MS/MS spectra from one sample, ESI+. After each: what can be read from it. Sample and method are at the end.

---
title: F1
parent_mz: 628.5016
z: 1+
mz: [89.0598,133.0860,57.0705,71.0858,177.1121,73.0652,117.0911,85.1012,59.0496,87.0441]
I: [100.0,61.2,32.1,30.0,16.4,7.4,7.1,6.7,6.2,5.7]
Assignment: Likely formula C32H66O10 ([M+NH4]+, ion C32H70NO10+). Class: Organooxygen compounds. Retention 5.1 min.
Ranked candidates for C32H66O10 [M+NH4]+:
  CCCCCCCCCCCCCCOCCOCCOCCOCCOCCOCCOCCOCCOCCO: 50%
  other: 50%
Peaks:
  57.0705: C4H9+
  59.0496: C3H7O+
  71.0858: C5H11+
  73.0652: C4H9O+
  85.1012: C6H13+
  87.0441: C4H7O2+
  89.0598: C4H9O2+
  117.0911: C6H13O2+
  133.0860: C6H13O3+
  177.1121: C8H17O4+

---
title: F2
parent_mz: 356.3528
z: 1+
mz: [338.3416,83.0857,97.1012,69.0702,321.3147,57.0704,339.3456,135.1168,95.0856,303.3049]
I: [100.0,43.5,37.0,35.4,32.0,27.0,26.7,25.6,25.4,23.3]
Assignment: Likely formula C22H45NO2 ([M+H]+, ion C22H46NO2+). Class: Fatty Acyls. Retention 5.0 min.
Peaks:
  57.0704: C4H9+
  69.0702: C5H9+
  83.0857: C6H11+
  95.0856: C7H11+
  97.1012: C7H13+
  135.1168: C10H15+
  303.3049: C22H39+ (loss of 2 H2O + NH3)
  321.3147: C22H41O+ (loss of H2O + NH3)
  338.3416: C22H44NO+ (loss of H2O)

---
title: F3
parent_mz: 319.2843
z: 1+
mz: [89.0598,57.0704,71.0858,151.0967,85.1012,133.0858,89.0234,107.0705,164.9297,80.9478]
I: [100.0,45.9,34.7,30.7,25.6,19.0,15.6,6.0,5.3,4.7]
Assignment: Putatively Triethylene Glycol Monododecyl Ether (C18H38O4, [M+H]+): CCCCCCCCCCCCOCCOCCOCCO Branching and double-bond position are not determined by this spectrum. Retention 4.7 min.
Peaks:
  57.0704: C4H9+
  71.0858: C5H11+
  85.1012: C6H13+
  107.0705: C4H11O3+
  151.0967: C6H15O4+ (loss of C12H24)

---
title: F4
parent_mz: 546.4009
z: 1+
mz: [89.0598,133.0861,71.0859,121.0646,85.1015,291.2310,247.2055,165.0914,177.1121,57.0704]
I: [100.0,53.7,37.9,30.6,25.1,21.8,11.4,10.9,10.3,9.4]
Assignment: Likely formula C29H52O8 ([M+NH4]+, ion C29H56NO8+). Retention 4.5 min.
Ranked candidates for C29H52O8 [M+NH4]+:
  CCCCCCCCCc1ccc(OCCOCCOCCOCCOCCOCCOCCO)cc1: 49%
  CCCCCCC(C)(C)c1ccc(OCCOCCOCCOCCOCCOCCOCCO)cc1: 6%
  CCC(C)CCC(CC)c1ccc(OCCOCCOCCOCCOCCOCCOCCO)cc1: 5%
  CC(C)CCCCCCc1ccc(OCCOCCOCCOCCOCCOCCOCCO)cc1: 3%
  other: 37%
Peaks:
  57.0704: C4H9+
  71.0859: C5H11+
  85.1015: C6H13+
  121.0646: C8H9O+
  165.0914: C10H13O2+
  247.2055: C17H27O+
  291.2310: C19H31O2+

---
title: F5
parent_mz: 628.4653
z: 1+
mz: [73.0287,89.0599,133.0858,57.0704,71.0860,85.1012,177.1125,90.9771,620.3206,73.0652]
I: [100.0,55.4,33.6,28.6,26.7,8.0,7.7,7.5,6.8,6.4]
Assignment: Likely formula C31H62O11 ([M+NH4]+, ion C31H66NO11+). Retention 4.9 min.
Peaks:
  57.0704: C4H9+
  71.0860: C5H11+
  73.0287: C3H5O2+
  73.0652: C4H9O+
  85.1012: C6H13+
  89.0599: C4H9O2+
  133.0858: C6H13O3+
  177.1125: C8H17O4+

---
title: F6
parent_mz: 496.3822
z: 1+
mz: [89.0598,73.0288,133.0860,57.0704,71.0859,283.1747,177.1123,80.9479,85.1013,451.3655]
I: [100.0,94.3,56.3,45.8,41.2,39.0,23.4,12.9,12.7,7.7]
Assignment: Likely formula C25H50O8 ([M+NH4]+, ion C25H54NO8+). Retention 5.0 min.
Ranked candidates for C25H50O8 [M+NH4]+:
  CCCCCCCCCCCCOCCOCCOCCOCCOCCOCCOC=O (in silico): 18%
  other: 82%
Peaks:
  57.0704: C4H9+
  71.0859: C5H11+
  73.0288: C3H5O2+
  85.1013: C6H13+
  89.0598: C4H9O2+
  133.0860: C6H13O3+
  177.1123: C8H17O4+
  283.1747: C12H27O7+
  451.3655: C24H51O7+ (loss of CH3NO)

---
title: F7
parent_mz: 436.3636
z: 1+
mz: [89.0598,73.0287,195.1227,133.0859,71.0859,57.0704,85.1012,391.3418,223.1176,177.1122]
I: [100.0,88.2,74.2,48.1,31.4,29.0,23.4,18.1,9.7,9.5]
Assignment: Likely formula C23H46O6 ([M+NH4]+, ion C23H50NO6+). Class: Carboxylic acids and derivatives. Retention 5.4 min.
Ranked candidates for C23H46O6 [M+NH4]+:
  CCCCCCCCCCCCCCOCCOCCOCCOCCOC=O (in silico): 21%
  other: 79%
Peaks:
  57.0704: C4H9+
  71.0859: C5H11+
  73.0287: C3H5O2+
  85.1012: C6H13+
  195.1227: C8H19O5+
  223.1176: C9H19O6+
  391.3418: C22H47O5+ (loss of CH3NO)

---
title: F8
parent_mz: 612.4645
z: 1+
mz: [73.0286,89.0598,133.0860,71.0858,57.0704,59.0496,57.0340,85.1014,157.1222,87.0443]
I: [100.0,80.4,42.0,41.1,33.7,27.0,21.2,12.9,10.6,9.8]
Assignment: Likely formula C31H62O10 ([M+NH4]+, ion C31H66NO10+). Retention 5.3 min.
Peaks:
  57.0340: C3H5O+
  57.0704: C4H9+
  59.0496: C3H7O+
  71.0858: C5H11+
  73.0286: C3H5O2+
  85.1014: C6H13+
  87.0443: C4H7O2+
  89.0598: C4H9O2+
  133.0860: C6H13O3+
  157.1222: C9H17O2+

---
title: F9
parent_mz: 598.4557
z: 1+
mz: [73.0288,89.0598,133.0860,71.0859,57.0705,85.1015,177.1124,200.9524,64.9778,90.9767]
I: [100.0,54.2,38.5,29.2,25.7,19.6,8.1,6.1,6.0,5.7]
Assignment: Likely formula C30H60O10 ([M+NH4]+, ion C30H64NO10+). Retention 5.0 min.
Ranked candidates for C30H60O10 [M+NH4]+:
  CCCCCCCCCCCCCOCCOCCOCCOCCOCCOCCOCCOCCOC=O (in silico): 18%
  CCCCCCCCCCCCCOCCOCCOCCOCCOCCOCCOCCOCCC(=O)O: 4%
  other: 78%
Peaks:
  57.0705: C4H9+
  71.0859: C5H11+
  73.0288: C3H5O2+
  85.1015: C6H13+
  89.0598: C4H9O2+
  133.0860: C6H13O3+
  177.1124: C8H17O4+

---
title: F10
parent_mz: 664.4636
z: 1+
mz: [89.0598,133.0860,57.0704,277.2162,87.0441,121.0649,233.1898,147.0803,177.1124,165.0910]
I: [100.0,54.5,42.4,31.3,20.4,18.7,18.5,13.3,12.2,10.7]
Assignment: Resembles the [M+NH4]+ spectrum of Nonoxynol-9 (CCCCCCCCCc1ccc(OCCOCCOCCOCCOCCOCCOCCOCCOCCO)cc1, m/z 634.4525); the precursor differs by +CH2O. That gives C34H62O11 ([M+NH4]+). The scaffold is a hypothesis. Retention 4.2 min.
Peaks:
  57.0704: C4H9+
  87.0441: C4H7O2+
  89.0598: C4H9O2+
  121.0649: C8H9O+
  133.0860: C6H13O3+
  147.0803: C10H11O+
  165.0910: C10H13O2+
  177.1124: C8H17O4+
  277.2162: C18H29O2+

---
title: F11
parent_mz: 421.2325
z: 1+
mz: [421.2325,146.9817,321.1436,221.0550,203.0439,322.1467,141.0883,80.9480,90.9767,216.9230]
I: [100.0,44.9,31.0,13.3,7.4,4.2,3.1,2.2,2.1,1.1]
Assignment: Likely formula C18H39O7P ([M+Na]+, ion C18H39NaO7P+). Class: Organic phosphoric acids and derivatives. Retention 4.3 min.
Ranked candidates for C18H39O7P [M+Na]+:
  Tri(butoxyethyl)phosphate, CCCCOCCOP(=O)(OCCOCCCC)OCCOCCCC: 17%
  other: 83%
Peaks:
  141.0883: C6H14NaO2+
  146.9817: C2H5NaO4P+
  203.0439: C6H13NaO4P+
  221.0550: C6H15NaO5P+
  321.1436: C12H27NaO6P+ (loss of C6H12O)
  421.2325: C18H39NaO7P+ (precursor)

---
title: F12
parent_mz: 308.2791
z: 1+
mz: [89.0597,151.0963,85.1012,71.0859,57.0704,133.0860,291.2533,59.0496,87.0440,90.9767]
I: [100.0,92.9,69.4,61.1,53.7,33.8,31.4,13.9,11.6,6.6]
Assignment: Likely formula C16H34O4 ([M+NH4]+, ion C16H38NO4+). Class: Organooxygen compounds. Retention 4.0 min.
Ranked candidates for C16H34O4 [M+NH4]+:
  2-[2-(2-decoxyethoxy)ethoxy]ethanol, CCCCCCCCCCOCCOCCOCCO: 49%
  2-[2-[2-(8-methylnonoxy)ethoxy]ethoxy]ethanol, CC(C)CCCCCCCOCCOCCOCCO: 14%
  2-[2-[2-(3-methylnonoxy)ethoxy]ethoxy]ethanol, CCCCCCC(C)CCOCCOCCOCCO: 6%
  2-[2-[2-(7-methylnonoxy)ethoxy]ethoxy]ethanol, CCC(C)CCCCCCOCCOCCOCCO: 4%
  other: 27%
Peaks:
  57.0704: C4H9+
  59.0496: C3H7O+
  71.0859: C5H11+
  85.1012: C6H13+
  87.0440: C4H7O2+
  151.0963: C6H15O4+ (loss of C10H23N)
  291.2533: C16H35O4+ (loss of NH3)

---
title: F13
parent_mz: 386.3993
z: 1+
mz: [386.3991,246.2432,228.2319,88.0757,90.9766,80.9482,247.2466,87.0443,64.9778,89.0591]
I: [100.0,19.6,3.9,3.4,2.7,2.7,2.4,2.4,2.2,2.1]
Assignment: The ion is C24H52NO2+. Retention 4.4 min.
Ranked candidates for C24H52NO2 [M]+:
  didecyl-bis(2-hydroxyethyl)azanium, CCCCCCCCCC[N+](CCO)(CCO)CCCCCCCCCC: 30%
  other: 70%
Peaks:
  87.0443: C4H7O2+
  88.0757: C4H10NO+
  228.2319: C14H30NO+ (loss of C10H22O)
  246.2432: C14H32NO2+ (loss of C10H20)
  386.3991: C24H52NO2+ (precursor)

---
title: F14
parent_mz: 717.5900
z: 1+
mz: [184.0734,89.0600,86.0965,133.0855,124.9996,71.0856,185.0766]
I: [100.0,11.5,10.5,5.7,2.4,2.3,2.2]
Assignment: Lipid: SM 35:1;O2 (C40H81N2O6P, [M+H]+). Retention 5.0 min.
Peaks:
  86.0965: C5H12N+
  184.0734: C5H15NO4P+

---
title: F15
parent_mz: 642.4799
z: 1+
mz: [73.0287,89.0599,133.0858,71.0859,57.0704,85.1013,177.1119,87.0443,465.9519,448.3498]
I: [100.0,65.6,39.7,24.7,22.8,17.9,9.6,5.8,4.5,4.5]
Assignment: Likely formula C32H64O11 ([M+NH4]+, ion C32H68NO11+). Retention 5.1 min.
Ranked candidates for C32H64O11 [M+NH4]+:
  CCCCCCCCCCCCCOCCOCCOCCOCCOCCOCCOCCOCCOCCOC=O (in silico): 15%
  CCCCCCCCCCCCCOCCOCCOCCOCCOCCOCCOCCOCCOCCC(=O)O: 5%
  other: 80%
Peaks:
  57.0704: C4H9+
  71.0859: C5H11+
  73.0287: C3H5O2+
  85.1013: C6H13+
  87.0443: C4H7O2+
  89.0599: C4H9O2+
  133.0858: C6H13O3+
  177.1119: C8H17O4+

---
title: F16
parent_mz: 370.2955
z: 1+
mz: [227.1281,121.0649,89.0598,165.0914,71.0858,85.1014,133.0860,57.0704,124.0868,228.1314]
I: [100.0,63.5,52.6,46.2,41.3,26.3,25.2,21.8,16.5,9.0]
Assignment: Likely formula C21H36O4 ([M+NH4]+, ion C21H40NO4+). Class: Phenol ethers. Retention 4.5 min.
Ranked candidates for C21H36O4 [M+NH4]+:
  CCCCCCC(C)(C)c1ccc(OCCOCCOCCO)cc1: 30%
  other: 70%
Peaks:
  57.0704: C4H9+
  71.0858: C5H11+
  85.1014: C6H13+
  121.0649: C8H9O+
  165.0914: C10H13O2+
  227.1281: C12H19O4+ (loss of C9H21N)

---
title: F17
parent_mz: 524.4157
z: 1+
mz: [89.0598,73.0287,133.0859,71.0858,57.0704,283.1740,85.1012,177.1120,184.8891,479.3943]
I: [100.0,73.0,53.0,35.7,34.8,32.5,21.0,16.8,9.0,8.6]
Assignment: Likely formula C27H54O8 ([M+NH4]+, ion C27H58NO8+). Retention 5.4 min.
Ranked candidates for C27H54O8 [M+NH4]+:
  CCCCCCCCCCCCCCOCCOCCOCCOCCOCCOCCOC=O (in silico): 14%
  other: 86%
Peaks:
  57.0704: C4H9+
  71.0858: C5H11+
  73.0287: C3H5O2+
  85.1012: C6H13+
  283.1740: C12H27O7+
  479.3943: C26H55O7+ (loss of CH3NO)

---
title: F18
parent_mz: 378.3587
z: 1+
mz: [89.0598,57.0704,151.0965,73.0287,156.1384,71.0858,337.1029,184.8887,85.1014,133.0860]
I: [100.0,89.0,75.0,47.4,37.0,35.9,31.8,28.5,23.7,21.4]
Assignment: The ion is C21H48NO4+. Retention 5.4 min.
Peaks:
  57.0704: C4H9+
  71.0858: C5H11+
  73.0287: C3H5O2+
  85.1014: C6H13+
  151.0965: C6H15O4+
  156.1384: C9H18NO+

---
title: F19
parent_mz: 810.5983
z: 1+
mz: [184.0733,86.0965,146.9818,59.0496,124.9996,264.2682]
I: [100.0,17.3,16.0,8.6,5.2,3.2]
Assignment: Likely formula C46H84NO8P ([M+H]+, ion C46H85NO8P+). Retention 5.3 min.
Peaks:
  59.0496: C3H7O+
  86.0965: C5H12N+
  124.9996: C2H6O4P+
  184.0733: C5H15NO4P+

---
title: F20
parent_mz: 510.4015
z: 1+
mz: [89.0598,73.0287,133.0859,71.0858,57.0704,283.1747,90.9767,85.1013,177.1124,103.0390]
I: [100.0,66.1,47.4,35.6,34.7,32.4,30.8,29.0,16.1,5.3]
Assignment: Likely formula C26H52O8 ([M+NH4]+, ion C26H56NO8+). Class: Carboxylic acids and derivatives. Retention 5.1 min.
Ranked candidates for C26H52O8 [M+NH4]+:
  CCCCCCCCCCCCCOCCOCCOCCOCCOCCOCCOC=O (in silico): 5%
  CCCCCCCCCCCCCC(=O)OCCOCCOCCOCCOCCOCCO: 5%
  other: 90%
Peaks:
  57.0704: C4H9+
  71.0858: C5H11+
  73.0287: C3H5O2+
  85.1013: C6H13+
  89.0598: C4H9O2+
  103.0390: C4H7O3+
  133.0859: C6H13O3+
  177.1124: C8H17O4+
  283.1747: C12H27O7+

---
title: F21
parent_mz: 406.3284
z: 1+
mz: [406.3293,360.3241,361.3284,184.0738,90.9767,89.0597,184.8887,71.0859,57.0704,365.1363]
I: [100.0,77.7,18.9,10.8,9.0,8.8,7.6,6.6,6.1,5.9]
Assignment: Likely formula C23H45NO3 ([M+Na]+, ion C23H45NNaO3+). This ion alone may not settle the call. Retention 5.3 min.
Peaks:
  57.0704: C4H9+
  71.0859: C5H11+
  360.3241: C22H43NNaO+ (loss of CH2O2)
  406.3293: C23H45NNaO3+ (precursor)

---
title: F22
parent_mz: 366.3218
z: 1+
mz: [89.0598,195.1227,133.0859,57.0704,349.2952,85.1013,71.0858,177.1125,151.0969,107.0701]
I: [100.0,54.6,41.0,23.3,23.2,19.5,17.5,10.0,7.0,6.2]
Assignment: Likely formula C19H40O5 ([M+NH4]+, ion C19H44NO5+). Class: Organooxygen compounds. Retention 4.4 min.
Ranked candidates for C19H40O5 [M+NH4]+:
  2-[2-[2-(2-undecoxyethoxy)ethoxy]ethoxy]ethanol, CCCCCCCCCCCOCCOCCOCCOCCO: 49%
  other: 51%
Peaks:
  57.0704: C4H9+
  71.0858: C5H11+
  85.1013: C6H13+
  107.0701: C4H11O3+
  151.0969: C6H15O4+
  195.1227: C8H19O5+ (loss of C11H25N)
  349.2952: C19H41O5+ (loss of NH3)

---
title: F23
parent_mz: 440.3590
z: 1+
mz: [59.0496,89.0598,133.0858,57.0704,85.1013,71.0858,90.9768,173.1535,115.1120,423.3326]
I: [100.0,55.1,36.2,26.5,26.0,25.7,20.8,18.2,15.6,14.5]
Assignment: Likely formula C22H46O7 ([M+NH4]+, ion C22H50NO7+). Retention 4.0 min.
Ranked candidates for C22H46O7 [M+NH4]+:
  CCCCCCCCCCOCCOCCOCCOCCOCCOCCO: 44%
  CC(C)CCCCCCCOCCOCCOCCOCCOCCOCCO: 7%
  other: 49%
Peaks:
  57.0704: C4H9+
  59.0496: C3H7O+
  71.0858: C5H11+
  85.1013: C6H13+
  89.0598: C4H9O2+
  115.1120: C7H15O+
  133.0858: C6H13O3+
  173.1535: C10H21O2+
  423.3326: C22H47O7+ (loss of NH3)

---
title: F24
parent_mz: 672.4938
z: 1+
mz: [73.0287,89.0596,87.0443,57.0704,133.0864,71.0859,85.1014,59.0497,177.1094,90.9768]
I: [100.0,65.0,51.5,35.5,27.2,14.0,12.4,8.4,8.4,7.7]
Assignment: Likely formula C33H66O12 ([M+NH4]+, ion C33H70NO12+). Retention 4.9 min.
Peaks:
  57.0704: C4H9+
  59.0497: C3H7O+
  71.0859: C5H11+
  73.0287: C3H5O2+
  85.1014: C6H13+
  87.0443: C4H7O2+
  89.0596: C4H9O2+
  133.0864: C6H13O3+

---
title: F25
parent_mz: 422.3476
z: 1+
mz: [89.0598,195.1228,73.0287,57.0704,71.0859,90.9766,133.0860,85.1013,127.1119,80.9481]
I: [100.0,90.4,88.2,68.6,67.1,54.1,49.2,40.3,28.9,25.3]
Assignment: Likely formula C22H44O6 ([M+NH4]+, ion C22H48NO6+). Retention 5.1 min.
Peaks:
  57.0704: C4H9+
  71.0859: C5H11+
  73.0287: C3H5O2+
  85.1013: C6H13+
  127.1119: C8H15O+
  195.1228: C8H19O5+

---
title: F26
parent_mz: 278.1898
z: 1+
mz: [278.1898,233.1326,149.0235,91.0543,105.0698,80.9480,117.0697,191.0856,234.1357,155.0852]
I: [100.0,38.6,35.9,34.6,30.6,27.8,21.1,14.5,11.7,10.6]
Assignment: The ion is C20H24N+. Retention 4.0 min.
Peaks:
  91.0543: C7H7+ (loss of C13H17N)
  105.0698: C8H9+ (loss of C12H15N)
  117.0697: C9H9+ (loss of C11H15N)
  155.0852: C12H11+ (loss of C8H13N)
  191.0856: C15H11+ (loss of C5H13N)
  233.1326: C18H17+ (loss of C2H7N)
  278.1898: C20H24N+ (precursor)

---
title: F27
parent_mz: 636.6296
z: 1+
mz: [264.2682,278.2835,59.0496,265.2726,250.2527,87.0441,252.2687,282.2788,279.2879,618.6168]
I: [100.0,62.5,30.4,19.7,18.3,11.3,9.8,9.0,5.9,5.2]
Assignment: [M+H]+ of Cer 41:1;O2, C41H81NO3 (rule-based lipid annotation). Retention 5.5 min.
Peaks:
  59.0496: C3H7O+
  87.0441: C4H7O2+
  250.2527: C17H32N+
  252.2687: C17H34N+
  264.2682: C18H34N+
  278.2835: C19H36N+
  282.2788: C18H36NO+
  618.6168: C41H80NO2+ (loss of H2O)

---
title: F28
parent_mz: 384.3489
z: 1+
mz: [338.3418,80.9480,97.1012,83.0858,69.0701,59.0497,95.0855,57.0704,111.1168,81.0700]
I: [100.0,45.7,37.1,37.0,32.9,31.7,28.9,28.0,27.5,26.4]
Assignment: Likely formula C23H45NO3 ([M+H]+, ion C23H46NO3+). Retention 5.3 min.
Peaks:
  57.0704: C4H9+
  59.0497: C3H7O+
  69.0701: C5H9+
  81.0700: C6H9+
  83.0858: C6H11+
  95.0855: C7H11+
  97.1012: C7H13+
  111.1168: C8H15+
  338.3418: C22H44NO+ (loss of CH2O2)

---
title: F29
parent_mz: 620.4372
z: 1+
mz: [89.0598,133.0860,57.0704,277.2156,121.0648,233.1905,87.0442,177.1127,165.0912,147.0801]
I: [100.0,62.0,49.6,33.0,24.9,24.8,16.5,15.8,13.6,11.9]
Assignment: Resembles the [M+NH4]+ spectrum of Nonoxynol-9 (CCCCCCCCCc1ccc(OCCOCCOCCOCCOCCOCCOCCOCCOCCO)cc1, m/z 634.4525); the precursor differs by -CH2. Ion C32H62NO10+, neutral C32H58O10. Suggests one CH2 fewer (demethylated form or lower homolog). Treat the relationship as a lead only. Retention 4.2 min.
Peaks:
  57.0704: C4H9+
  87.0442: C4H7O2+
  89.0598: C4H9O2+
  121.0648: C8H9O+
  133.0860: C6H13O3+
  147.0801: C10H11O+
  165.0912: C10H13O2+
  177.1127: C8H17O4+
  233.1905: C16H25O+
  277.2156: C18H29O2+

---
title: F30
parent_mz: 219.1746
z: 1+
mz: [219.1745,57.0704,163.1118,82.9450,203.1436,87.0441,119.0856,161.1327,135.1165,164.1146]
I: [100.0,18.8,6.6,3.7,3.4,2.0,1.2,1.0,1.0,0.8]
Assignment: Likely formula C15H22O ([M+H]+, ion C15H23O+). Retention 4.3 min.
Ranked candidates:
  3,5-Di-tert-butylbenzaldehyde, CC(C)(C)c1cc(C=O)cc(C(C)(C)C)c1 as [M+H]+: 35%
  3,5-Di-tert-butyl-4-hydroxybenzyl alcohol, CC(C)(C)c1cc(CO)cc(C(C)(C)C)c1O as [M+H-H2O]+: 8%
  other: 57%
Peaks:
  57.0704: C4H9+ (loss of C11H14O)
  119.0856: C9H11+ (loss of C6H12O)
  135.1165: C10H15+ (loss of C5H8O)
  161.1327: C12H17+ (loss of C3H6O)
  163.1118: C11H15O+ (loss of C4H8)
  203.1436: C14H19O+ (loss of CH4)
  219.1745: C15H23O+ (precursor)

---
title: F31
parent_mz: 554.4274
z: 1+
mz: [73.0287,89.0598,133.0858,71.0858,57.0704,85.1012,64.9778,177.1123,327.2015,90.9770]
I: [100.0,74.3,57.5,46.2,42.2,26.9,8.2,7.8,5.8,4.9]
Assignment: Likely formula C28H56O9 ([M+NH4]+, ion C28H60NO9+). Retention 5.0 min.
Ranked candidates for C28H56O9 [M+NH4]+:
  CCCCCCCCCCCCCC(=O)OCCOCCOCCOCCOCCOCCOCCO: 25%
  other: 75%
Peaks:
  57.0704: C4H9+
  71.0858: C5H11+
  73.0287: C3H5O2+
  85.1012: C6H13+
  89.0598: C4H9O2+
  133.0858: C6H13O3+
  177.1123: C8H17O4+
  327.2015: C14H31O8+

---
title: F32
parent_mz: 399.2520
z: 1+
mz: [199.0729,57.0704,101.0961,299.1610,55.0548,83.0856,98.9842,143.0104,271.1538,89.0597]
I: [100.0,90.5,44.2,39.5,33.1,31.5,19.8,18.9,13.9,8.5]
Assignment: The ion is C18H40O7P+. Retention 4.3 min.
Peaks:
  55.0548: C4H7+
  57.0704: C4H9+
  83.0856: C6H11+
  89.0597: C4H9O2+
  98.9842: H4O4P+
  101.0961: C6H13O+
  143.0104: C2H8O5P+
  199.0729: C6H16O5P+
  299.1610: C12H28O6P+ (loss of C6H12O)

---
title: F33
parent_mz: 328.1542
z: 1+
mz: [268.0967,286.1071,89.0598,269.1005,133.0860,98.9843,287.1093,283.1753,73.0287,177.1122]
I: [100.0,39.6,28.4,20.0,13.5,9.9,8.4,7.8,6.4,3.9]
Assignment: Likely formula C19H21NO4 ([M+H]+, ion C19H22NO4+). Retention 3.9 min.
Ranked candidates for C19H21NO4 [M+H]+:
  CC(C)OC(=O)c1cc2cc3c4c(c2oc1=O)CCCN4CCC3: 46%
  CCCOC(=O)c1cc2cc3c4c(c2oc1=O)CCCN4CCC3 (in silico): 3%
  other: 51%
Peaks:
  73.0287: C3H5O2+
  268.0967: C16H14NO3+ (loss of C3H8O)
  286.1071: C16H16NO4+ (loss of C3H6)

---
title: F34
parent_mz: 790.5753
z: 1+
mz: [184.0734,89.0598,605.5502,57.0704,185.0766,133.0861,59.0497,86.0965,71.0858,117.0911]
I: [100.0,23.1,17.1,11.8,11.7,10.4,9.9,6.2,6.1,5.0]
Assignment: [M+H]+ of PC O-38:7, C46H80NO7P (rule-based lipid annotation). Sum composition; the individual chains are not resolved. Retention 4.8 min.
Peaks:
  57.0704: C4H9+
  59.0497: C3H7O+
  71.0858: C5H11+
  86.0965: C5H12N+
  117.0911: C6H13O2+
  184.0734: C5H15NO4P+
  605.5502: C39H73O4+ (loss of C7H8NO3P)

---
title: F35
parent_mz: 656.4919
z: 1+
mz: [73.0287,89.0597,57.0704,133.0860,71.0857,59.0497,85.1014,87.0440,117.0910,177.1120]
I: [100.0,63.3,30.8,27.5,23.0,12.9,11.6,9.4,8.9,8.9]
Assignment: Likely formula C33H66O11 ([M+NH4]+, ion C33H70NO11+). Retention 5.3 min.
Ranked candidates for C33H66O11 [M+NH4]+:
  CCCCCCCCCCCCCOCCOCCOCCOCCOCCOCCOCCOCCOCCC(=O)OC: 5%
  CCCCCCCCCCCCCOCCOCCOCCOCCOCCOCCOCCOCCOCCOC(C)=O: 5%
  CCCCCCCCCCOCCOCCOCCOCCOCCOCCOCCOCCOCCC(=O)OC(C)(C)C: 3%
  other: 87%
Peaks:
  57.0704: C4H9+
  59.0497: C3H7O+
  71.0857: C5H11+
  73.0287: C3H5O2+
  85.1014: C6H13+
  87.0440: C4H7O2+
  89.0597: C4H9O2+
  117.0910: C6H13O2+
  133.0860: C6H13O3+
  177.1120: C8H17O4+

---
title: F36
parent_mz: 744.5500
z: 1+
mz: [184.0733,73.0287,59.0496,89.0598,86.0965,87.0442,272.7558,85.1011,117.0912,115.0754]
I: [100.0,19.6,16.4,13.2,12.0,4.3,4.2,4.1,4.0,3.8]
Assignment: Likely formula C41H78NO8P ([M+H]+, ion C41H79NO8P+). Retention 5.3 min.
Peaks:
  59.0496: C3H7O+
  73.0287: C3H5O2+
  85.1011: C6H13+
  86.0965: C5H12N+
  87.0442: C4H7O2+
  184.0733: C5H15NO4P+

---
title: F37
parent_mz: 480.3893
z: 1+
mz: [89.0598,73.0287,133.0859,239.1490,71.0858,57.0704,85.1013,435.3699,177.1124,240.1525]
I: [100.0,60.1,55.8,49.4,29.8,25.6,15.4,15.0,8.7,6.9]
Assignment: Likely formula C25H50O7 ([M+NH4]+, ion C25H54NO7+). Class: Carboxylic acids and derivatives. Retention 5.4 min.
Ranked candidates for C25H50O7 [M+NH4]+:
  CCCCCCCCCCCCCCOCCOCCOCCOCCOCCOC=O (in silico): 11%
  CCCCCCCCCCCCCOCCOCCOCCOCCOCCOC(C)=O: 5%
  other: 84%
Peaks:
  57.0704: C4H9+
  71.0858: C5H11+
  73.0287: C3H5O2+
  85.1013: C6H13+
  239.1490: C10H23O6+
  435.3699: C24H51O6+ (loss of CH3NO)

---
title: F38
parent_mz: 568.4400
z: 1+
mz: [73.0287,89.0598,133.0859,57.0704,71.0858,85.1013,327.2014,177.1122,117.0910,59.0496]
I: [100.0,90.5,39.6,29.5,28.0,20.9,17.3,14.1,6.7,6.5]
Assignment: Likely formula C29H58O9 ([M+NH4]+, ion C29H62NO9+). Retention 5.3 min.
Peaks:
  57.0704: C4H9+
  59.0496: C3H7O+
  71.0858: C5H11+
  73.0287: C3H5O2+
  85.1013: C6H13+
  89.0598: C4H9O2+
  117.0910: C6H13O2+
  133.0859: C6H13O3+
  177.1122: C8H17O4+
  327.2014: C14H31O8+

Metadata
Species: Homo sapiens
Acquired on: Q Exactive
Sample metadata: run type: standard; extract: ethanol-water (9:1); method: C18 reverse phase, positive ESI, Q Exactive
